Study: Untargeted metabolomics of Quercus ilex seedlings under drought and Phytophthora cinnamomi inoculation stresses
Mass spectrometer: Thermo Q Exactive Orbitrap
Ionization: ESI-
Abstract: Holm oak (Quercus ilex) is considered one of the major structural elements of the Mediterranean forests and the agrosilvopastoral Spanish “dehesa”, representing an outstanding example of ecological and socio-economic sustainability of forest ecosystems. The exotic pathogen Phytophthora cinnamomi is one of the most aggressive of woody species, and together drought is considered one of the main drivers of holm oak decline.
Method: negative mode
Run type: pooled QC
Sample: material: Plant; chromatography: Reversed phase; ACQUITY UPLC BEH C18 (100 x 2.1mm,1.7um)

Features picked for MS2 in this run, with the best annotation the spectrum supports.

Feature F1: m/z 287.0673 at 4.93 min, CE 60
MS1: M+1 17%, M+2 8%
large (> 20 %): m/z 183.0565 [C11H7N2O-], 215.0465 [C11H7N2O3- loss of C3H4O2], 287.0676 [precursor]
medium (5–20 %): m/z 68.9956, 132.0455 [C8H6NO-], 145.0416 [C8H5N2O-], 155.0616 [C10H7N2-], 157.0774 [C10H9N2-], 173.0356 [C9H5N2O2-], 243.0782 [C13H11N2O3- loss of CO2]
small (≤ 5 %): m/z 70.9589, 144.0452, 157.1723, 216.0503
ID: Best ion formula, uncertain: C14H11N2O5-.

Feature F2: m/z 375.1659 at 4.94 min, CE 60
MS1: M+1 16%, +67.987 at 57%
large (> 20 %): m/z 57.0345 [C3H5O-], 59.0138 [C2H3O2-], 71.0139 [C3H3O2-], 85.0296 [C4H5O2-], 112.0830, 129.1483, 178.0416, 255.0892
ID: Composition C17H27O9-; not identified further.

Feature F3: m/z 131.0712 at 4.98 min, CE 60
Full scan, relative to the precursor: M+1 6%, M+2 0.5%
large (> 20 %): m/z 85.0660 [C5H9O- loss of CH2O2], 131.0715 [precursor]
medium (5–20 %): m/z 69.0347 [C4H5O- loss of C2H6O2], 100.9337
small (≤ 5 %): m/z 113.0610
ID: Composition C6H11O3-; not identified further. Class: Fatty Acyls.

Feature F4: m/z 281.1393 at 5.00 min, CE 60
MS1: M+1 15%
large (> 20 %): m/z 57.0346 [C3H5O-], 83.0504 [C5H7O-], 87.0090 [C3H3O3-], 100.9338, 121.0661 [C8H9O-], 123.0817 [C8H11O-], 134.0377 [C8H6O2-•], 171.1186 [C13H15-], 178.0276 [C9H6O4-•], 193.0526, 201.1292 [C14H17O- loss of CH4O4], 207.1412, 237.1499 [C14H21O3- loss of CO2], 281.1397 [precursor]
ID: Likely formula C15H22O5 ([M-H]-, ion C15H21O5-). Class: Prenol lipids.
Structure candidates for C15H22O5 [M-H]-, most likely first: 43% CC(C=CC1(O)C2(C)COC1(C)CC(O)C2)=CC(=O)O | 9% CC(C=CC1CC2(CO2)CC(CC(=O)O)O1)=CCCO | 48% not listed

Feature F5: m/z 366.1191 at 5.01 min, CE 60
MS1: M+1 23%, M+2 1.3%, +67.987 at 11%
large (> 20 %): m/z 59.0139 [C2H3O2-], 142.0663 [C10H8N-], 186.0564 [C11H8NO2-]
medium (5–20 %): m/z 71.0139 [C3H3O2-], 116.0507 [C8H6N-], 158.0614 [C10H8NO-], 204.0668 [C11H10NO3-], 366.1201 [precursor]
small (≤ 5 %): m/z 75.0088, 89.0247 [C3H5O3-], 101.0245 [C4H5O3-], 128.0511, 130.0664 [C9H8N-], 143.0697
ID: Likely formula C17H21NO8 ([M-H]-, ion C17H20NO8-).
Structure candidates for C17H21NO8 [M-H]-, most likely first: 22% O=C(O)C(Cc1c[nH]c2ccccc12)OC1OC(CO)C(O)C(O)C1O (in silico) | 5% O=C(OC1OC(CO)C(O)C(O)C1O)C(O)Cc1cc2ccccc2[nH]1 | 73% not listed
